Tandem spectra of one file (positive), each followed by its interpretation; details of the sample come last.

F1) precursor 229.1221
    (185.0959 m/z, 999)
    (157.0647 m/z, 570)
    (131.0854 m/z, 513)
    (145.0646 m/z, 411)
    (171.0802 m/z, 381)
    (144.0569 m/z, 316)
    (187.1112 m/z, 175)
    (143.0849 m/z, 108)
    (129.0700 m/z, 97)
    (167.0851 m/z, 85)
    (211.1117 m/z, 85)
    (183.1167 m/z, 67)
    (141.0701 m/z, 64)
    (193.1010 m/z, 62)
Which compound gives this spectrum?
Composition C15H17O2+; not identified further. It comes off at 274 s.
Fragment ions: m/z 129.0700 C10H9+ loss of C5H8O2; m/z 131.0854 C10H11+ loss of C5H6O2; m/z 141.0701 C11H9+ loss of C4H8O2; m/z 143.0849 C11H11+ loss of C4H6O2; m/z 144.0569 C10H8O+•; m/z 145.0646 C10H9O+ loss of C5H8O; m/z 157.0647 C11H9O+ loss of C4H8O; m/z 167.0851 C13H11+ loss of C2H6O2; m/z 171.0802 C12H11O+ loss of C3H6O; m/z 183.1167 C14H15+ loss of CH2O2; m/z 185.0959 C13H13O+ loss of C2H4O; m/z 187.1112 C13H15O+ loss of C2H2O; m/z 193.1010 C15H13+ loss of 2 H2O; m/z 211.1117 C15H15O+ loss of H2O

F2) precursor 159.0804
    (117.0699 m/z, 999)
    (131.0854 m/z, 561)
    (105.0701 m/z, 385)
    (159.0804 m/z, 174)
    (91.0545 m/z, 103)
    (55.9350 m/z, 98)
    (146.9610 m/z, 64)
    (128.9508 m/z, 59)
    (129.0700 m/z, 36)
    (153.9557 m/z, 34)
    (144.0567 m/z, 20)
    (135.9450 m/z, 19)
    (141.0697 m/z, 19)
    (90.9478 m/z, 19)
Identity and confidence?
Composition C11H11O+; not identified further. It comes off at 252 s.
Fragment ions: m/z 91.0545 C7H7+ loss of C4H4O; m/z 105.0701 C8H9+ loss of C3H2O; m/z 117.0699 C9H9+ loss of C2H2O; m/z 131.0854 C10H11+ loss of CO; m/z 159.0804 C11H11O+ (precursor)

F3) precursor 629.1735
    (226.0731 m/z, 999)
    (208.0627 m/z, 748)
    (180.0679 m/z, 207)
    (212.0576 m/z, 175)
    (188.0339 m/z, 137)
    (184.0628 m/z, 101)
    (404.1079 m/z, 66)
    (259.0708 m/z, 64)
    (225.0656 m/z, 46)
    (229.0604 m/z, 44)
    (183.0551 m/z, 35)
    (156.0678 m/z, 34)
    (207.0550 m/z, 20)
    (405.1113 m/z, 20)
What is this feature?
C26H26FN8O10+ fits the precursor and fragments; [M+H]+ of C26H25FN8O10. Structure not assigned. It comes off at 254 s.
Fragment ions: m/z 180.0679 C7H7FN5+; m/z 188.0339 C10H6NO3+; m/z 225.0656 C13H9N2O2+

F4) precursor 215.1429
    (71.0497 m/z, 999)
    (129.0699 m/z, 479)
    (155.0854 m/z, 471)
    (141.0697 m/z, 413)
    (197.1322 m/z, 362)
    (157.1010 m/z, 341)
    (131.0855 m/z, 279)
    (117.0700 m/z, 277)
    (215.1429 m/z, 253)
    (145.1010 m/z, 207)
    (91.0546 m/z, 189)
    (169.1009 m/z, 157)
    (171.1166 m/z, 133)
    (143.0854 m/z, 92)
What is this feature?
Composition C15H19O+; not identified further. It comes off at 253 s.
Fragment ions: m/z 71.0497 C4H7O+ loss of C11H12; m/z 91.0546 C7H7+ loss of C8H12O; m/z 117.0700 C9H9+ loss of C6H10O; m/z 129.0699 C10H9+ loss of C5H10O; m/z 131.0855 C10H11+ loss of C5H8O; m/z 141.0697 C11H9+ loss of C4H10O; m/z 143.0854 C11H11+ loss of C4H8O; m/z 145.1010 C11H13+ loss of C4H6O; m/z 155.0854 C12H11+ loss of C3H8O; m/z 157.1010 C12H13+ loss of C3H6O; m/z 169.1009 C13H13+ loss of C2H6O; m/z 171.1166 C13H15+ loss of C2H4O; m/z 197.1322 C15H17+ loss of H2O; m/z 215.1429 C15H19O+ (precursor)

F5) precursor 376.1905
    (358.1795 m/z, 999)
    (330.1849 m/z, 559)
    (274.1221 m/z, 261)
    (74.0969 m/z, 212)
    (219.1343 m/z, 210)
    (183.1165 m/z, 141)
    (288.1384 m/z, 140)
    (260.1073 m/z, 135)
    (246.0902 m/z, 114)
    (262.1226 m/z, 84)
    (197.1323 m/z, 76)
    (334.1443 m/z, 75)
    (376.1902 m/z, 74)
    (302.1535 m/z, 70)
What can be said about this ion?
Likely formula C24H25NO3 ([M+H]+, ion C24H26NO3+). It comes off at 269 s.
Fragment ions: m/z 74.0969 C4H12N+; m/z 183.1165 C14H15+ loss of C10H11NO3; m/z 197.1323 C15H17+ loss of C9H9NO3; m/z 260.1073 C18H14NO+ loss of C6H12O2; m/z 262.1226 C18H16NO+ loss of C6H10O2; m/z 274.1221 C19H16NO+ loss of C5H10O2; m/z 288.1384 C20H18NO+ loss of C4H8O2; m/z 302.1535 C21H20NO+ loss of C3H6O2; m/z 330.1849 C23H24NO+ loss of CH2O2; m/z 334.1443 C21H20NO3+ loss of C3H6; m/z 358.1795 C24H24NO2+ loss of H2O; m/z 376.1902 C24H26NO3+ (precursor)

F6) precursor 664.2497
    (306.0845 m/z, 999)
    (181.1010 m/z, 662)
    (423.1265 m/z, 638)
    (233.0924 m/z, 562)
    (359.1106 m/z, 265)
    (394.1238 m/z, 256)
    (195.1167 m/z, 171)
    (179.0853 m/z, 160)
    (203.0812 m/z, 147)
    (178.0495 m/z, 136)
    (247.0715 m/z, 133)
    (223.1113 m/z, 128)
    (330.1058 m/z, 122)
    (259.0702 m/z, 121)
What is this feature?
Not annotated. It comes off at 276 s.

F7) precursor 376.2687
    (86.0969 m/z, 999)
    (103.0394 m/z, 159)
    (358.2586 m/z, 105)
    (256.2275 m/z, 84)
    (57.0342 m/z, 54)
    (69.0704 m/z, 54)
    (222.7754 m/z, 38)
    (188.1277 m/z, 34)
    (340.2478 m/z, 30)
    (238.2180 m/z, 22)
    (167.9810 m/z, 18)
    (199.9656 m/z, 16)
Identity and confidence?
Ion formula probably C19H38NO6+. It comes off at 249 s.
Fragment ions: m/z 57.0342 C3H5O+; m/z 69.0704 C5H9+; m/z 86.0969 C5H12N+; m/z 103.0394 C4H7O3+; m/z 256.2275 C15H30NO2+ loss of C4H8O4; m/z 358.2586 C19H36NO5+ loss of H2O

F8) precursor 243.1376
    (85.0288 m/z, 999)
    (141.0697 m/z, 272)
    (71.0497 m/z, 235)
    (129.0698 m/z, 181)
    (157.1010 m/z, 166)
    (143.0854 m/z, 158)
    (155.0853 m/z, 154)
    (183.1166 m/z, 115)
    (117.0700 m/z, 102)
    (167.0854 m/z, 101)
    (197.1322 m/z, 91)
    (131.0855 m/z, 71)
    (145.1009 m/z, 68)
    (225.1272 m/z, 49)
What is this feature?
Composition C16H19O2+; not identified further. It comes off at 252 s.
Fragment ions: m/z 71.0497 C4H7O+ loss of C12H12O; m/z 85.0288 C4H5O2+ loss of C12H14; m/z 117.0700 C9H9+ loss of C7H10O2; m/z 129.0698 C10H9+ loss of C6H10O2; m/z 131.0855 C10H11+ loss of C6H8O2; m/z 141.0697 C11H9+ loss of C5H10O2; m/z 143.0854 C11H11+ loss of C5H8O2; m/z 145.1009 C11H13+ loss of C5H6O2; m/z 155.0853 C12H11+ loss of C4H8O2; m/z 157.1010 C12H13+ loss of C4H6O2; m/z 167.0854 C13H11+ loss of C3H8O2; m/z 183.1166 C14H15+ loss of C2H4O2; m/z 197.1322 C15H17+ loss of CH2O2; m/z 225.1272 C16H17O+ loss of H2O

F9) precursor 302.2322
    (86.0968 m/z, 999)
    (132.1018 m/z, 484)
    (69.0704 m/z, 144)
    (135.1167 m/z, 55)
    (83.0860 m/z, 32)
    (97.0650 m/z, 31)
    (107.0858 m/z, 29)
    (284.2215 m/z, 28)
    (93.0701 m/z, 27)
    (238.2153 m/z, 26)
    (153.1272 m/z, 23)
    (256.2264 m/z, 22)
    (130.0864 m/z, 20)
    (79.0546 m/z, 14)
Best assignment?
Likely formula C16H31NO4 ([M+H]+, ion C16H32NO4+). It comes off at 268 s.
Fragment ions: m/z 69.0704 C5H9+; m/z 86.0968 C5H12N+; m/z 132.1018 C6H14NO2+ loss of C10H18O2; m/z 135.1167 C10H15+ loss of C6H17NO4

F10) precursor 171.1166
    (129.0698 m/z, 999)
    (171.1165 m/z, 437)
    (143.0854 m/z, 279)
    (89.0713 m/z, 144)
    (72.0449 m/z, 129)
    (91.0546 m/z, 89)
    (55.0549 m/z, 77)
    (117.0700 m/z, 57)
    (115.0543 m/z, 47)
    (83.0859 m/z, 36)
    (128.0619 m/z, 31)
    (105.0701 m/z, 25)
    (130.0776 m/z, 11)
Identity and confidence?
Composition C13H15+; not identified further. It comes off at 250 s.
Fragment ions: m/z 55.0549 C4H7+ loss of C9H8; m/z 91.0546 C7H7+ loss of C6H8; m/z 115.0543 C9H7+ loss of C4H8; m/z 117.0700 C9H9+ loss of C4H6; m/z 129.0698 C10H9+ loss of C3H6; m/z 143.0854 C11H11+ loss of C2H4; m/z 171.1165 C13H15+ (precursor)

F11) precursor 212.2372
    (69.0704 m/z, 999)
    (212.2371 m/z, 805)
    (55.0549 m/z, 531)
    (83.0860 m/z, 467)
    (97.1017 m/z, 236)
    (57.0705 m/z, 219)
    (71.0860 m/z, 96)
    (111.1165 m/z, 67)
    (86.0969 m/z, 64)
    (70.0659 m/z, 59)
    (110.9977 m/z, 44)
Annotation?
Composition C14H30N+; not identified further. It comes off at 266 s.
Fragment ions: m/z 55.0549 C4H7+ loss of C10H23N; m/z 57.0705 C4H9+ loss of C10H21N; m/z 69.0704 C5H9+ loss of C9H21N; m/z 70.0659 C4H8N+ loss of C10H22; m/z 71.0860 C5H11+ loss of C9H19N; m/z 83.0860 C6H11+ loss of C8H19N; m/z 86.0969 C5H12N+ loss of C9H18; m/z 97.1017 C7H13+ loss of C7H17N; m/z 111.1165 C8H15+ loss of C6H15N; m/z 212.2371 C14H30N+ (precursor)

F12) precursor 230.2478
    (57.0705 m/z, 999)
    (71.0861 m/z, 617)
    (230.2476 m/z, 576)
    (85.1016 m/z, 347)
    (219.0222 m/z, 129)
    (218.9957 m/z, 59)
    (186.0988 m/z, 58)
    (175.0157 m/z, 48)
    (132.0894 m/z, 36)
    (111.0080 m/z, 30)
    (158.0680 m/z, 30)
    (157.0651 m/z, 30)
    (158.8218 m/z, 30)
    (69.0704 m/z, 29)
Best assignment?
Composition C14H32NO+; not identified further. It comes off at 278 s.
Fragment ions: m/z 57.0705 C4H9+ loss of C10H23NO; m/z 71.0861 C5H11+ loss of C9H21NO; m/z 85.1016 C6H13+ loss of C8H19NO; m/z 230.2476 C14H32NO+ (precursor)

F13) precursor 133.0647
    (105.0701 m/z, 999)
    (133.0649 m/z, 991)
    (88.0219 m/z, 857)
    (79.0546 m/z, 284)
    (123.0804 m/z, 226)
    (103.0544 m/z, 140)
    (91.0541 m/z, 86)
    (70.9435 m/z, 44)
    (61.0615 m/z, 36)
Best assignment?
Composition C9H9O+; not identified further. It comes off at 273 s.
Fragment ions: m/z 79.0546 C6H7+ loss of C3H2O; m/z 91.0541 C7H7+ loss of C2H2O; m/z 103.0544 C8H7+ loss of CH2O; m/z 105.0701 C8H9+ loss of CO; m/z 133.0649 C9H9O+ (precursor)

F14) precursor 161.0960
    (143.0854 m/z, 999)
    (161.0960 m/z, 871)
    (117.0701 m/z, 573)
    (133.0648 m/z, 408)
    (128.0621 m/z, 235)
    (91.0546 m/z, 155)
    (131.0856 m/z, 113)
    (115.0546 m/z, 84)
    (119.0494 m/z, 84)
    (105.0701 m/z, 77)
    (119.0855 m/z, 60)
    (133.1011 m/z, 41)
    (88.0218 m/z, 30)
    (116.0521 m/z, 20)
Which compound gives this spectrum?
Composition C11H13O+; not identified further. It comes off at 279 s.
Fragment ions: m/z 91.0546 C7H7+ loss of C4H6O; m/z 105.0701 C8H9+ loss of C3H4O; m/z 115.0546 C9H7+ loss of C2H6O; m/z 117.0701 C9H9+ loss of C2H4O; m/z 119.0494 C8H7O+ loss of C3H6; m/z 119.0855 C9H11+ loss of C2H2O; m/z 128.0621 C10H8+•; m/z 131.0856 C10H11+ loss of CH2O; m/z 133.0648 C9H9O+ loss of C2H4; m/z 133.1011 C10H13+ loss of CO; m/z 143.0854 C11H11+ loss of H2O; m/z 161.0960 C11H13O+ (precursor)

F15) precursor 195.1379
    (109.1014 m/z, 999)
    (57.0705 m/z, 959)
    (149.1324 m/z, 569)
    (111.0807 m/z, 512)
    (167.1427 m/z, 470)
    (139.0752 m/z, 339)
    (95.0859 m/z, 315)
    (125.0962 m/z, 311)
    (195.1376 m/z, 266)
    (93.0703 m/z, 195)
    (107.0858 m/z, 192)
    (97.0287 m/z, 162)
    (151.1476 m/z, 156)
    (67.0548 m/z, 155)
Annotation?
Composition C12H19O2+; not identified further. It comes off at 269 s.
Fragment ions: m/z 57.0705 C4H9+ loss of C8H10O2; m/z 67.0548 C5H7+ loss of C7H12O2; m/z 93.0703 C7H9+ loss of C5H10O2; m/z 95.0859 C7H11+ loss of C5H8O2; m/z 97.0287 C5H5O2+ loss of C7H14; m/z 107.0858 C8H11+ loss of C4H8O2; m/z 109.1014 C8H13+ loss of C4H6O2; m/z 111.0807 C7H11O+ loss of C5H8O; m/z 125.0962 C8H13O+ loss of C4H6O; m/z 139.0752 C8H11O2+ loss of C4H8; m/z 149.1324 C11H17+ loss of CH2O2; m/z 151.1476 C11H19+ loss of CO2; m/z 167.1427 C11H19O+ loss of CO; m/z 195.1376 C12H19O2+ (precursor)

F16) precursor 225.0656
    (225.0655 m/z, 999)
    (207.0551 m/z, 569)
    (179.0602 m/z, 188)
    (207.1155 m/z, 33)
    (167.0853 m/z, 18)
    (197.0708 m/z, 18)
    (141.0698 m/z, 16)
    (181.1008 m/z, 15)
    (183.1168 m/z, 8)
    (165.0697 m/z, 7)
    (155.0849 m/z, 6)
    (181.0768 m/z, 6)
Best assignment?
Composition C13H9N2O2+; not identified further. Class: Diazanaphthalenes. It comes off at 252 s.
Fragment ions: m/z 179.0602 C12H7N2+ loss of CH2O2; m/z 207.0551 C13H7N2O+ loss of H2O; m/z 225.0655 C13H9N2O2+ (precursor)

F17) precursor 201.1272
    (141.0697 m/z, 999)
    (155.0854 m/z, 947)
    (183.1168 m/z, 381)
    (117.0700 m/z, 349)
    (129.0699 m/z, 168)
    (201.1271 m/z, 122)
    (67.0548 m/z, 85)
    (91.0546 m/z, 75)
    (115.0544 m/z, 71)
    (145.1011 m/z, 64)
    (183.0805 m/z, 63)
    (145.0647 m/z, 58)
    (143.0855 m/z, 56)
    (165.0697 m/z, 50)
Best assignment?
Composition C14H17O+; not identified further. It comes off at 253 s.
Fragment ions: m/z 67.0548 C5H7+ loss of C9H10O; m/z 91.0546 C7H7+ loss of C7H10O; m/z 115.0544 C9H7+ loss of C5H10O; m/z 117.0700 C9H9+ loss of C5H8O; m/z 129.0699 C10H9+ loss of C4H8O; m/z 141.0697 C11H9+ loss of C3H8O; m/z 143.0855 C11H11+ loss of C3H6O; m/z 145.0647 C10H9O+ loss of C4H8; m/z 145.1011 C11H13+ loss of C3H4O; m/z 155.0854 C12H11+ loss of C2H6O; m/z 183.1168 C14H15+ loss of H2O; m/z 201.1271 C14H17O+ (precursor)

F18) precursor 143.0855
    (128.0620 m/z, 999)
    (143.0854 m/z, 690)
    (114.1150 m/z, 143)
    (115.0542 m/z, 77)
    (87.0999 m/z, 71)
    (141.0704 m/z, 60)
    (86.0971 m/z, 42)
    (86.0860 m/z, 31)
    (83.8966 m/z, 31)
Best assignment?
Composition C11H11+; not identified further. It comes off at 262 s.
Fragment ions: m/z 115.0542 C9H7+ loss of C2H4; m/z 128.0620 C10H8+•; m/z 143.0854 C11H11+ (precursor)

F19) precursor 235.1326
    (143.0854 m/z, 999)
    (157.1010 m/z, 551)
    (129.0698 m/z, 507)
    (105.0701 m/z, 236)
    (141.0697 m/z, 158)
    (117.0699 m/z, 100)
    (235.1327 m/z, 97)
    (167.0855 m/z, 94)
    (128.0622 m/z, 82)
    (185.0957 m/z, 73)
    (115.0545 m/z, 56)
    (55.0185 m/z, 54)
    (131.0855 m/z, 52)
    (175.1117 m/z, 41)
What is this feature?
Composition C14H19O3+; not identified further. It comes off at 257 s.
Fragment ions: m/z 55.0185 C3H3O+ loss of C11H16O2; m/z 105.0701 C8H9+ loss of C6H10O3; m/z 115.0545 C9H7+ loss of C5H12O3; m/z 117.0699 C9H9+ loss of C5H10O3; m/z 129.0698 C10H9+ loss of C4H10O3; m/z 131.0855 C10H11+ loss of C4H8O3; m/z 141.0697 C11H9+ loss of C3H10O3; m/z 143.0854 C11H11+ loss of C3H8O3; m/z 157.1010 C12H13+ loss of C2H6O3; m/z 167.0855 C13H11+ loss of CH8O3; m/z 175.1117 C12H15O+ loss of C2H4O2; m/z 185.0957 C13H13O+ loss of CH6O2; m/z 235.1327 C14H19O3+ (precursor)

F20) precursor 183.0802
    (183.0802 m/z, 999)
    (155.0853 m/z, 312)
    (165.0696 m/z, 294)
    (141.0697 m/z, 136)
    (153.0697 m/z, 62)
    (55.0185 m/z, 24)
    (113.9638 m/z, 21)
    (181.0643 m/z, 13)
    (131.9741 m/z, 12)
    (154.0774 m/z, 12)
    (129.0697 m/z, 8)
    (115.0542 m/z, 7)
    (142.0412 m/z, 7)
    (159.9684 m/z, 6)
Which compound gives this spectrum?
Composition C13H11O+; not identified further. It comes off at 250 s.
Fragment ions: m/z 55.0185 C3H3O+ loss of C10H8; m/z 141.0697 C11H9+ loss of C2H2O; m/z 153.0697 C12H9+ loss of CH2O; m/z 155.0853 C12H11+ loss of CO; m/z 165.0696 C13H9+ loss of H2O; m/z 183.0802 C13H11O+ (precursor)

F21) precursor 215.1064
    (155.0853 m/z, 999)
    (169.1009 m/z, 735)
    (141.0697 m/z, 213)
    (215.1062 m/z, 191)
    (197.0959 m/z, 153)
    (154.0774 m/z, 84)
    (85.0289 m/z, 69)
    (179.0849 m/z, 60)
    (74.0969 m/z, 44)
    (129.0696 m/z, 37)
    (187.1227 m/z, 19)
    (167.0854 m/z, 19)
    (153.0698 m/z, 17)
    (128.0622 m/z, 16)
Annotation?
Likely formula C14H14O2 ([M+H]+, ion C14H15O2+). It comes off at 247 s.
Fragment ions: m/z 85.0289 C4H5O2+ loss of C10H10; m/z 141.0697 C11H9+ loss of C3H6O2; m/z 155.0853 C12H11+ loss of C2H4O2; m/z 169.1009 C13H13+ loss of CH2O2; m/z 179.0849 C14H11+ loss of 2 H2O; m/z 197.0959 C14H13O+ loss of H2O; m/z 215.1062 C14H15O2+ (precursor)

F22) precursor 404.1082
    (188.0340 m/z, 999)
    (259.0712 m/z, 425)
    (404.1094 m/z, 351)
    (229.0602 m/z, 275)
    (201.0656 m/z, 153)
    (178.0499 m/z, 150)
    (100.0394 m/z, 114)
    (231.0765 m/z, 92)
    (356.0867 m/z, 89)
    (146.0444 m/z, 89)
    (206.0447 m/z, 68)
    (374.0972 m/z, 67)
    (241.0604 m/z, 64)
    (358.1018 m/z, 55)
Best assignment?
Unassigned. It comes off at 255 s.

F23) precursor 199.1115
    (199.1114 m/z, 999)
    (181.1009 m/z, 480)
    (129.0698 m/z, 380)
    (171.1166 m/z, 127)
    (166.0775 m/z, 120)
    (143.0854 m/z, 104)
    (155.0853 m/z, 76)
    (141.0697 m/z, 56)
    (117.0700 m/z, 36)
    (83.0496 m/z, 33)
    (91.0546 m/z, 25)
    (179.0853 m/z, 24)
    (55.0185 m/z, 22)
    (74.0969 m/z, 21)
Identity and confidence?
Composition C14H15O+; not identified further. It comes off at 248 s.
Fragment ions: m/z 55.0185 C3H3O+ loss of C11H12; m/z 83.0496 C5H7O+ loss of C9H8; m/z 91.0546 C7H7+ loss of C7H8O; m/z 117.0700 C9H9+ loss of C5H6O; m/z 129.0698 C10H9+ loss of C4H6O; m/z 141.0697 C11H9+ loss of C3H6O; m/z 143.0854 C11H11+ loss of C3H4O; m/z 155.0853 C12H11+ loss of C2H4O; m/z 166.0775 C13H10+•; m/z 171.1166 C13H15+ loss of CO; m/z 181.1009 C14H13+ loss of H2O; m/z 199.1114 C14H15O+ (precursor)

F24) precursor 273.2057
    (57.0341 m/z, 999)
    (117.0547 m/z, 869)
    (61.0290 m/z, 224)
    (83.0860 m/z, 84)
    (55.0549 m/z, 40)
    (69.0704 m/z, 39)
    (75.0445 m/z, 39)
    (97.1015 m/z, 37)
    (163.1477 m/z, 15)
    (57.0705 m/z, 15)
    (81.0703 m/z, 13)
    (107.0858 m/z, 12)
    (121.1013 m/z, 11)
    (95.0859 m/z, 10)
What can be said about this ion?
Likely formula C15H28O4 ([M+H]+, ion C15H29O4+). It comes off at 266 s.
Fragment ions: m/z 55.0549 C4H7+; m/z 57.0341 C3H5O+; m/z 61.0290 C2H5O2+; m/z 83.0860 C6H11+ loss of C9H18O4; m/z 117.0547 C5H9O3+ loss of C10H20O
Chance of each structure for C15H28O4 [M+H]+: (2-nonyl-1,3-dioxolan-4-yl)methyl acetate, CCCCCCCCCC1OCC(COC(C)=O)O1 0.43; something else 0.57

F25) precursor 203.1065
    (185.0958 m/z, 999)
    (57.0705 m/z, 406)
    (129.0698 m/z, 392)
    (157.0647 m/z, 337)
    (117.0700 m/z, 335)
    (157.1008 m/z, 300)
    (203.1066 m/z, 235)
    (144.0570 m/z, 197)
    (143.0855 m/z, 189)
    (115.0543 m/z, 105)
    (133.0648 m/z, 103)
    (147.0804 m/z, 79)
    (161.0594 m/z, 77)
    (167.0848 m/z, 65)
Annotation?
Composition C13H15O2+; not identified further. It comes off at 280 s.
Fragment ions: m/z 57.0705 C4H9+ loss of C9H6O2; m/z 115.0543 C9H7+ loss of C4H8O2; m/z 117.0700 C9H9+ loss of C4H6O2; m/z 129.0698 C10H9+ loss of C3H6O2; m/z 133.0648 C9H9O+ loss of C4H6O; m/z 143.0855 C11H11+ loss of C2H4O2; m/z 144.0570 C10H8O+•; m/z 147.0804 C10H11O+ loss of C3H4O; m/z 157.0647 C11H9O+ loss of C2H6O; m/z 157.1008 C12H13+ loss of CH2O2; m/z 161.0594 C10H9O2+ loss of C3H6; m/z 167.0848 C13H11+ loss of 2 H2O; m/z 185.0958 C13H13O+ loss of H2O; m/z 203.1066 C13H15O2+ (precursor)

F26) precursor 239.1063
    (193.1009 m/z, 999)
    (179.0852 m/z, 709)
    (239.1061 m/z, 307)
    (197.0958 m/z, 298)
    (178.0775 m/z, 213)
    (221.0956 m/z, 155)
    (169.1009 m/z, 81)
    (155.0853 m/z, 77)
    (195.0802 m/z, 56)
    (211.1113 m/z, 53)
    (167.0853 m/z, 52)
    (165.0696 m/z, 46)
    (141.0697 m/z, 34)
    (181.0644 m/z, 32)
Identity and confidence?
Composition C16H15O2+; not identified further. It comes off at 247 s.
Fragment ions: m/z 155.0853 C12H11+ loss of C4H4O2; m/z 165.0696 C13H9+ loss of C3H6O2; m/z 167.0853 C13H11+ loss of C3H4O2; m/z 169.1009 C13H13+ loss of C3H2O2; m/z 178.0775 C14H10+•; m/z 179.0852 C14H11+ loss of C2H4O2; m/z 193.1009 C15H13+ loss of CH2O2; m/z 195.0802 C14H11O+ loss of C2H4O; m/z 197.0958 C14H13O+ loss of C2H2O; m/z 211.1113 C15H15O+ loss of CO; m/z 221.0956 C16H13O+ loss of H2O; m/z 239.1061 C16H15O2+ (precursor)

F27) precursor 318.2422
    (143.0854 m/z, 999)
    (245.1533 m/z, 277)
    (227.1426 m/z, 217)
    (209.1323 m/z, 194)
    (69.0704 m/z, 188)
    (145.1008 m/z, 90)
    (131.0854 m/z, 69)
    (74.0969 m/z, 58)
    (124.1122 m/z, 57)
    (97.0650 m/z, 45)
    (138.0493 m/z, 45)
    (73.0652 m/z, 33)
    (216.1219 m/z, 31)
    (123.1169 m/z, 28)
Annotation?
Composition C20H32NO2+; not identified further. It comes off at 245 s.
Fragment ions: m/z 69.0704 C5H9+; m/z 74.0969 C4H12N+; m/z 97.0650 C6H9O+; m/z 124.1122 C8H14N+ loss of C12H18O2; m/z 131.0854 C10H11+ loss of C10H21NO2; m/z 143.0854 C11H11+ loss of C9H21NO2; m/z 145.1008 C11H13+ loss of C9H19NO2; m/z 245.1533 C16H21O2+ loss of C4H11N

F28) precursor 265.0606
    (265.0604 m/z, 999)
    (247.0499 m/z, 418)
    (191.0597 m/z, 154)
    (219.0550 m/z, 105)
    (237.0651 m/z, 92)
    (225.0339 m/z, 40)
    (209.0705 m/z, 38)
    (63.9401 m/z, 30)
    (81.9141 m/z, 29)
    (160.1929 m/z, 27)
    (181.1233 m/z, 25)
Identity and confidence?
Likely formula C15H8N2O3 ([M+H]+, ion C15H9N2O3+). It comes off at 265 s.
Fragment ions: m/z 191.0597 C13H7N2+ loss of C2H2O3; m/z 209.0705 C13H9N2O+ loss of C2O2; m/z 237.0651 C14H9N2O2+ loss of CO; m/z 265.0604 C15H9N2O3+ (precursor)

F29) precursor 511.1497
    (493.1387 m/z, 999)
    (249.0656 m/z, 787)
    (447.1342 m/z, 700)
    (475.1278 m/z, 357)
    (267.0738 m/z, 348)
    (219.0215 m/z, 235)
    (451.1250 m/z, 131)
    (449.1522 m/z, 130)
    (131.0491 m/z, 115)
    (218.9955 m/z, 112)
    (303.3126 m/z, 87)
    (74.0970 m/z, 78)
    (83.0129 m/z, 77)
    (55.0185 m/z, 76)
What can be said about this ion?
Best formula C19H20F2N8O7 as [M+H]+; not identified further. It comes off at 260 s.
Fragment ions: m/z 55.0185 C3H3O+; m/z 74.0970 C4H12N+; m/z 83.0129 C4H3O2+; m/z 131.0491 C9H7O+; m/z 218.9955 C5HF2N4O4+; m/z 447.1342 C18H17F2N8O4+ loss of CH2O2 + H2O; m/z 449.1522 C17H21N8O7+ loss of C2F2; m/z 451.1250 C17H18FN7O7+•; m/z 475.1278 C19H17F2N8O5+ loss of 2 H2O; m/z 493.1387 C19H19F2N8O6+ loss of H2O

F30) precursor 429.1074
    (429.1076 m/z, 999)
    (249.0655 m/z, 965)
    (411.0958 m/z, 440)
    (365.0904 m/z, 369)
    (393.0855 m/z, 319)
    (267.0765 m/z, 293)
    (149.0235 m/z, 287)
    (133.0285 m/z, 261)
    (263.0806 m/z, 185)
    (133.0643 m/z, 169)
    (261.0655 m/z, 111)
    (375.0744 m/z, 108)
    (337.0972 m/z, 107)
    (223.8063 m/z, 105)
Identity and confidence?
The ion is best explained as C17H14FN8O5+. It comes off at 251 s.
Fragment ions: m/z 133.0285 C8H5O2+; m/z 149.0235 C8H5O3+; m/z 263.0806 C9H8FN8O+ loss of C8H6O4; m/z 365.0904 C16H10FN8O2+ loss of CH2O2 + H2O; m/z 375.0744 C17H8FN8O2+ loss of 3 H2O; m/z 393.0855 C17H10FN8O3+ loss of 2 H2O; m/z 411.0958 C17H12FN8O4+ loss of H2O; m/z 429.1076 C17H14FN8O5+ (precursor)

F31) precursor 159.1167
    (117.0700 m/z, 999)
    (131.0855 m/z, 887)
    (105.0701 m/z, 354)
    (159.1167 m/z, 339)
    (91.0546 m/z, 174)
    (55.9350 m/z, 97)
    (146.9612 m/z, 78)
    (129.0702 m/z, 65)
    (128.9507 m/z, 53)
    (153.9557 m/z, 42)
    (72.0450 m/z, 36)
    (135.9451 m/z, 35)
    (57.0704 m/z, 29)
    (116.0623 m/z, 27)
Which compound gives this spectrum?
Composition C12H15+; not identified further. It comes off at 254 s.
Fragment ions: m/z 91.0546 C7H7+ loss of C5H8; m/z 105.0701 C8H9+ loss of C4H6; m/z 117.0700 C9H9+ loss of C3H6; m/z 129.0702 C10H9+ loss of C2H6; m/z 131.0855 C10H11+ loss of C2H4; m/z 159.1167 C12H15+ (precursor)

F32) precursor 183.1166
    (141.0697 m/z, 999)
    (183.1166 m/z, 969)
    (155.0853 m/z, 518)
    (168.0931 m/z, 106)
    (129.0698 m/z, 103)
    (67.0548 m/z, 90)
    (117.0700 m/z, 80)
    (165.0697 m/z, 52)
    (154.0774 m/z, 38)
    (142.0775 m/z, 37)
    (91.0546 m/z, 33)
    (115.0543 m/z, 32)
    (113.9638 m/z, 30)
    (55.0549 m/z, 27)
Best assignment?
Composition C14H15+; not identified further. It comes off at 253 s.
Fragment ions: m/z 67.0548 C5H7+ loss of C9H8; m/z 117.0700 C9H9+ loss of C5H6; m/z 129.0698 C10H9+ loss of C4H6; m/z 141.0697 C11H9+ loss of C3H6; m/z 155.0853 C12H11+ loss of C2H4; m/z 168.0931 C13H12+•; m/z 183.1166 C14H15+ (precursor)

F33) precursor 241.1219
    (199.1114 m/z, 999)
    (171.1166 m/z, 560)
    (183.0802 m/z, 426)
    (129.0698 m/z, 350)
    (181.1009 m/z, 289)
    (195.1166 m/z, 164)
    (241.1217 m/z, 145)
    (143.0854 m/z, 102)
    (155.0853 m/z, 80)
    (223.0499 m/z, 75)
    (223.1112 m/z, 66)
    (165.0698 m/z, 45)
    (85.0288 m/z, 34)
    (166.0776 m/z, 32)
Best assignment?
Composition C16H17O2+; not identified further. It comes off at 249 s.
Fragment ions: m/z 129.0698 C10H9+ loss of C6H8O2; m/z 143.0854 C11H11+ loss of C5H6O2; m/z 155.0853 C12H11+ loss of C4H6O2; m/z 165.0698 C13H9+ loss of C3H8O2; m/z 171.1166 C13H15+ loss of C3H2O2; m/z 181.1009 C14H13+ loss of C2H4O2; m/z 183.0802 C13H11O+ loss of C3H6O; m/z 195.1166 C15H15+ loss of CH2O2; m/z 199.1114 C14H15O+ loss of C2H2O; m/z 223.1112 C16H15O+ loss of H2O; m/z 241.1217 C16H17O2+ (precursor)

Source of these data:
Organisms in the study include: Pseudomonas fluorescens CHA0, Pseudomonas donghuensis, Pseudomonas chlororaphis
MS platform: Q Exactive HF
Study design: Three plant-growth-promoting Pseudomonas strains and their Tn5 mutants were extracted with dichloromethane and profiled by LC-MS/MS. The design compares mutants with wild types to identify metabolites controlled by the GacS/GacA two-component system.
Preparation in this study: Dichloromethane extraction of bacterial cultures; Q Exactive HF LC-MS/MS.
Extract: dichloromethane
Data set: Soil Pseudomonas - GAC signal identification
MassIVE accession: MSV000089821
